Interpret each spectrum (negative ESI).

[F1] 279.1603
VS [>60%]:
247.134 [C15H19O3-]
M [5-25%]:
279.161 [C16H23O4- (precursor)]
Interpretation: Ion C16H23O4-, likely [M-H]- of C16H24O4; structure open. CE 27.5.

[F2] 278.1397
VS [>60%]:
72.993 [C2HO3-] / 278.140 [C15H20NO4- (precursor)]
M [5-25%]:
114.093 [C6H12NO-] / 115.077 [C6H11O2-] / 119.050 [C8H7O-] / 134.061 [C8H8NO-] / 162.056 [C9H8NO2-] / 180.067 [C9H10NO3-] / 204.139 [C13H18NO-] / 232.134 [C14H18NO2-]
W [<5%]:
260.129 [C15H18NO3-]
Interpretation: The ion is C15H20NO4-. CE 27.5.

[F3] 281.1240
VS [>60%]:
59.014 [C2H3O2-] / 71.014 [C3H3O2-] / 101.024 [C4H5O3-] / 281.124 [C11H21O8- (precursor)]
S [25-60%]:
85.029 [C4H5O2-] / 89.024 [C3H5O3-] / 113.024 [C5H5O3-] / 161.045 [C6H9O5-]
M [5-25%]:
73.029 [C3H5O2-] / 83.014 [C4H3O2-] / 99.008 [C4H3O3-] / 119.035 [C4H7O4-] / 119.071 [C5H11O3-] / 159.030 / 191.035
W [<5%]:
95.014 [C5H3O2-] / 143.035 [C6H7O4-] / 179.055 [C6H11O6-]
Interpretation: Ion C11H21O8-, likely [M-H]- of C11H22O8; structure open. CE 27.5.
Structure candidates for C11H22O8 [M-H]-, most likely first: 6% CC(O)C(O)CCOC1OC(CO)C(O)C(O)C1O | 5% CC(C)(O)C(O)COC1OC(CO)C(O)C(O)C1O (in silico) | 89% none of these

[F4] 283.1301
VS [>60%]:
180.067 [C9H10NO3-] / 283.130 [C13H19N2O5- (precursor)]
S [25-60%]:
238.096 [C11H14N2O4-•]
M [5-25%]:
101.024 [C4H5O3-] / 153.043 / 154.051 [C7H8NO3-] / 166.051 [C8H8NO3-] / 237.088 [C11H13N2O4-] / 268.107 [C12H16N2O5-•]
W [<5%]:
209.093 [C10H13N2O3-]
Interpretation: The ion is C13H19N2O5-. Likely class: Carboxylic acids and derivatives. CE 27.5.

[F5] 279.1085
VS [>60%]:
59.014 [C2H3O2-] / 89.024 [C3H5O3-]
S [25-60%]:
71.014 [C3H3O2-] / 101.024 [C4H5O3-] / 113.024 [C5H5O3-] / 119.035 [C4H7O4-] / 279.109 [C11H19O8- (precursor)]
M [5-25%]:
85.029 [C4H5O2-]
Interpretation: Ion C11H19O8-, likely [M-H]- of C11H20O8; structure open. CE 27.5.

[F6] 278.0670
VS [>60%]:
132.030 [C4H6NO4-]
M [5-25%]:
88.040 [C3H6NO2-] / 115.004 [C4H3O4-] / 119.050 [C8H7O-] / 278.067 [C13H12NO6- (precursor)]
Interpretation: Ion C13H12NO6-, likely [M-H]- of C13H13NO6; structure open. Likely class: Carboxylic acids and derivatives. CE 27.5.
Structure candidates for C13H13NO6 [M-H]-, most likely first: 48% N-Coumaroyl-aspartic acid, O=C(O)CC(NC(=O)C=Cc1ccc(O)cc1)C(=O)O | 52% none of these

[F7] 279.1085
VS [>60%]:
161.082 [C7H13O4-]
M [5-25%]:
99.045 [C5H7O2-] / 115.040 [C5H7O3-] / 117.056 [C5H9O3-]
W [<5%]:
71.014 [C3H3O2-] / 71.050 [C4H7O-]
Interpretation: Ion formula probably C11H19O8-. CE 27.5.

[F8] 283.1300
VS [>60%]:
180.067 [C9H10NO3-] / 238.096 [C11H14N2O4-•] / 283.130 [C13H19N2O5- (precursor)]
S [25-60%]:
59.014 [C2H3O2-] / 201.026
M [5-25%]:
71.014 [C3H3O2-] / 89.024 [C3H5O3-] / 101.024 [C4H5O3-] / 153.043 [C7H7NO3-•] / 154.051 [C7H8NO3-] / 166.051 [C8H8NO3-] / 237.088 [C11H13N2O4-] / 268.107 [C12H16N2O5-•]
Interpretation: The ion is C13H19N2O5-. Likely class: Carboxylic acids and derivatives. CE 27.5.

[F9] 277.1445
VS [>60%]:
248.105 [C14H16O4-•] / 277.145 [C16H21O4- (precursor)]
M [5-25%]:
147.045 [C9H7O2-] / 161.061 [C10H9O2-] / 175.040 [C10H7O3-] / 175.077 [C11H11O2-] / 189.056 [C11H9O3-] / 203.072 [C12H11O3-]
W [<5%]:
204.079
Interpretation: Ion C16H21O4-, likely [M-H]- of C16H22O4; structure open. CE 27.5.

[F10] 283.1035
VS [>60%]:
89.025 [C3H5O3-]
S [25-60%]:
59.014 [C2H3O2-] / 71.014 [C3H3O2-] / 101.025 [C4H5O3-] / 283.103 [C10H19O9- (precursor)]
M [5-25%]:
85.030 [C4H5O2-] / 90.982 / 103.004 / 113.024 [C5H5O3-] / 121.051 [C4H9O4-] / 121.950 / 175.938 / 179.056 [C6H11O6-]
Interpretation: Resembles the [M-H]- spectrum of Trehalose (OCC1OC(OC2OC(CO)C(O)C(O)C2O)C(O)C(O)C1O, m/z 341.1089); the precursor differs by -C2H2O2. Formula C10H20O9, [M-H]-. The scaffold is a hypothesis. CE 27.5.

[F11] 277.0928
VS [>60%]:
71.014 [C3H3O2-] / 101.024 [C4H5O3-]
S [25-60%]:
59.014 [C2H3O2-] / 73.029 [C3H5O2-] / 85.029 [C4H5O2-] / 113.024 [C5H5O3-] / 115.040 [C5H7O3-] / 128.035 / 148.040 / 161.045 [C6H9O5-] / 277.091 [C11H17O8- (precursor)]
M [5-25%]:
83.014 [C4H3O2-] / 84.045 / 89.024 [C3H5O3-] / 96.969 / 99.009 [C4H3O3-] / 144.045 / 215.083
Interpretation: The ion is C11H17O8-. CE 27.5.

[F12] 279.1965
VS [>60%]:
279.197 [C17H27O3- (precursor)]
M [5-25%]:
177.128 [C12H17O-] / 223.171 [C14H23O2-] / 235.170 [C15H23O2-] / 251.202 [C16H27O2-] / 261.186 [C17H25O2-]
W [<5%]:
59.014 [C2H3O2-] / 164.829 / 235.207 [C16H27O-]
Interpretation: Ion C17H27O3-, likely [M-H]- of C17H28O3; structure open. CE 27.5.

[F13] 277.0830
VS [>60%]:
128.035 [C5H6NO3-] / 148.041 [C8H6NO2-]
S [25-60%]:
58.030 [C2H4NO-] / 84.045 [C4H6NO-] / 144.046 [C9H6NO-] / 215.082 [C12H11N2O2-] / 277.083 [C13H13N2O5- (precursor)]
M [5-25%]:
59.014 [C2H3O2-] / 71.014 [C3H3O2-] / 85.030 [C4H5O2-] / 92.051 [C6H6N-] / 96.969 / 101.025 [C4H5O3-] / 113.024 [C5H5O3-] / 115.040 [C5H7O3-] / 120.046 [C7H6NO-] / 146.061 [C9H8NO-] / 173.072 [C10H9N2O-]
Interpretation: Ion C13H13N2O5-, likely [M-H]- of C13H14N2O5; structure open. CE 27.5.
Structure candidates for C13H14N2O5 [M-H]-, most likely first: 14% CC(=O)NC(CC1(O)C(=O)Nc2ccccc21)C(=O)O (in silico) | 6% CC(=O)N1C(C(=O)O)CC2(O)c3ccccc3NC12O | 5% CC(=O)N1C(C(=O)O)CC2(O)c3cc(O)ccc3NC12 | 75% none of these

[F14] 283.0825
VS [>60%]:
121.030 [C7H5O2-]
Interpretation: Ion C13H15O7-, likely [M-H]- of C13H16O7; structure open. CE 27.5.
Structure candidates for C13H16O7 [M-H]-, most likely first: 7% Benzoyl-beta-D-glucoside, O=C(OC1OC(CO)C(O)C(O)C1O)c1ccccc1 | 4% Helicin, O=Cc1ccccc1OC1OC(CO)C(O)C(O)C1O | 89% none of these

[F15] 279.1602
VS [>60%]:
247.134 [C15H19O3-]
M [5-25%]:
207.176 [C14H23O-]
W [<5%]:
279.162 [C16H23O4- (precursor)]
Interpretation: Ion C16H23O4-, likely [M-H]- of C16H24O4; structure open. CE 27.5.

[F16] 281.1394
VS [>60%]:
281.140 [C15H21O5- (precursor)]
S [25-60%]:
179.108 [C11H15O2-]
M [5-25%]:
57.035 [C3H5O-] / 71.014 [C3H3O2-] / 151.076 [C9H11O2-] / 191.108 [C12H15O2-] / 209.118 [C12H17O3-] / 223.098 [C12H15O4-] / 237.150 [C14H21O3-] / 263.130 [C15H19O4-]
W [<5%]:
73.029 [C3H5O2-]
Interpretation: The ion is C15H21O5-. Likely class: Prenol lipids. CE 27.5.

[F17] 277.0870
VS [>60%]:
147.045 [C9H7O2-] / 277.087 [C18H13O3- (precursor)]
M [5-25%]:
275.072
W [<5%]:
249.093 [C17H13O2-]
Interpretation: Ion C18H13O3-, likely [M-H]- of C18H14O3; structure open. CE 27.5.

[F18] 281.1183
VS [>60%]:
251.071 [C16H11O3-] / 266.095 [C17H14O3-•] / 281.118 [C18H17O3- (precursor)]
Interpretation: Ion C18H17O3-, likely [M-H]- of C18H18O3; structure open. CE 27.5.

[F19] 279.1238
VS [>60%]:
235.134 [C14H19O3-] / 279.124 [C15H19O5- (precursor)]
S [25-60%]:
175.113 [C12H15O-]
M [5-25%]:
135.045 [C8H7O2-] / 137.061 [C8H9O2-] / 173.097 [C12H13O-] / 191.144 [C13H19O-] / 219.103 [C13H15O3-]
W [<5%]:
71.050 [C4H7O-]
Interpretation: The ion is C15H19O5-. CE 27.5.

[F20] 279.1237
VS [>60%]:
151.076 [C9H11O2-] / 217.123 [C14H17O2-]
S [25-60%]:
168.079 [C9H12O3-•] / 184.089 [C13H12O-•] / 205.123 [C13H17O2-]
M [5-25%]:
97.029 [C5H5O2-] / 99.045 [C5H7O2-] / 136.053 [C8H8O2-•] / 151.113 [C10H15O-] / 169.087 [C9H13O3-] / 171.118 [C13H15-] / 187.113 [C13H15O-] / 189.129 [C13H17O-] / 199.113 [C14H15O-] / 202.100 / 215.108 [C14H15O2-] / 235.133 [C14H19O3-] / 279.125 [C15H19O5- (precursor)]
Interpretation: Ion C15H19O5-, likely [M-H]- of C15H20O5; structure open. Likely class: Prenol lipids. CE 27.5.
Structure candidates for C15H20O5 [M-H]-, most likely first: 22% Phaseic acid, CC(C=CC1(O)C2(C)COC1(C)CC(=O)C2)=CC(=O)O | 4% CC(C=CC1(O)C(C)(C)CC(=O)CC12CO2)=CC(=O)O | 4% CC(C=CC12OCC1(O)CC(=O)CC2(C)C)=CC(=O)O | 70% none of these

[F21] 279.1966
VS [>60%]:
279.197 [C17H27O3- (precursor)]
S [25-60%]:
251.202 [C16H27O2-]
M [5-25%]:
113.097 [C7H13O-] / 261.186 [C17H25O2-]
W [<5%]:
139.113 [C9H15O-] / 205.159 [C14H21O-] / 235.205
Interpretation: Ion C17H27O3-, likely [M-H]- of C17H28O3; structure open. CE 27.5.

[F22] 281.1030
VS [>60%]:
99.009 [C4H3O3-] / 117.019 [C4H5O4-] / 181.087 [C10H13O3-]
S [25-60%]:
281.102 [C14H17O6- (precursor)]
M [5-25%]:
73.029 [C3H5O2-] / 122.037 / 266.058
Interpretation: The ion is C14H17O6-. CE 27.5.

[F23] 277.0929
VS [>60%]:
59.014 [C2H3O2-] / 71.014 [C3H3O2-] / 101.024 [C4H5O3-]
S [25-60%]:
73.029 [C3H5O2-] / 85.029 [C4H5O2-] / 89.024 [C3H5O3-] / 113.024 [C5H5O3-] / 115.040 [C5H7O3-] / 161.045 [C6H9O5-] / 277.095 [C11H17O8- (precursor)]
M [5-25%]:
78.959 / 83.014 [C4H3O2-] / 95.014 [C5H3O2-] / 96.970 / 99.009 [C4H3O3-] / 128.036 / 148.041 / 233.103 [C10H17O6-]
Interpretation: The ion is C11H17O8-. CE 27.5.

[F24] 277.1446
VS [>60%]:
277.145 [C16H21O4- (precursor)]
M [5-25%]:
233.155 [C15H21O2-] / 233.191
W [<5%]:
91.019 / 189.128 [C13H17O-] / 189.165 [C14H21-] / 205.160 [C14H21O-] / 259.133 [C16H19O3-]
Interpretation: Ion C16H21O4-, likely [M-H]- of C16H22O4; structure open. CE 27.5.

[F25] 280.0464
VS [>60%]:
94.030 [C5H4NO-] / 236.057 [C11H10NO5-]
S [25-60%]:
87.009 [C3H3O3-]
M [5-25%]:
132.046 [C8H6NO-] / 147.030 / 160.027 / 161.031 / 163.040 [C9H7O3-] / 192.067 [C10H10NO3-] / 280.046 [C12H10NO7- (precursor)]
W [<5%]:
148.077 [C9H10NO-]
Interpretation: Ion C12H10NO7-, likely [M-H]- of C12H11NO7; structure open. CE 27.5.

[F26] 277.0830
VS [>60%]:
128.035 [C5H6NO3-] / 148.041 [C8H6NO2-]
S [25-60%]:
58.030 [C2H4NO-] / 59.014 [C2H3O2-] / 71.014 [C3H3O2-] / 84.045 [C4H6NO-] / 144.046 [C9H6NO-] / 215.083 [C12H11N2O2-] / 277.083 [C13H13N2O5- (precursor)]
M [5-25%]:
78.959 / 89.024 [C3H5O3-] / 92.050 [C6H6N-] / 96.970 / 99.009 [C4H3O3-] / 101.025 [C4H5O3-] / 119.035 [C4H7O4-] / 146.061 [C9H8NO-] / 173.072 [C10H9N2O-]
Interpretation: Ion C13H13N2O5-, likely [M-H]- of C13H14N2O5; structure open. CE 27.5.
Structure candidates for C13H14N2O5 [M-H]-, most likely first: 14% CC(=O)NC(CC1(O)C(=O)Nc2ccccc21)C(=O)O (in silico) | 6% CC(=O)N1C(C(=O)O)CC2(O)c3ccccc3NC12O | 5% CC(=O)N1C(C(=O)O)CC2(O)c3cc(O)ccc3NC12 | 75% none of these

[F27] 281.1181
VS [>60%]:
266.095 [C17H14O3-•]
S [25-60%]:
251.071 [C16H11O3-] / 281.118 [C18H17O3- (precursor)]
Interpretation: Ion C18H17O3-, likely [M-H]- of C18H18O3; structure open. CE 27.5.

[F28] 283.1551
VS [>60%]:
59.014 [C2H3O2-]
M [5-25%]:
255.029
Interpretation: The ion is C15H23O5-. CE 27.5.

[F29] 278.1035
VS [>60%]:
72.993 [C2HO3-] / 278.103 [C14H16NO5- (precursor)]
M [5-25%]:
96.045 [C5H6NO-] / 115.040 [C5H7O3-] / 119.050 [C8H7O-] / 134.061 [C8H8NO-] / 204.103 [C12H14NO2-] / 232.098 [C13H14NO3-] / 260.092 [C14H14NO4-]
W [<5%]:
71.050 [C4H7O-] / 176.108 [C11H14NO-]
Interpretation: The ion is C14H16NO5-. CE 27.5.

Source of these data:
Organism listed for the study: Taxus wallichiana var. chinensis
Instrument: Q Exactive
Study: Reference metabolome of Taxus wallichiana var. chinensis, several tissues, redundant spectra removed
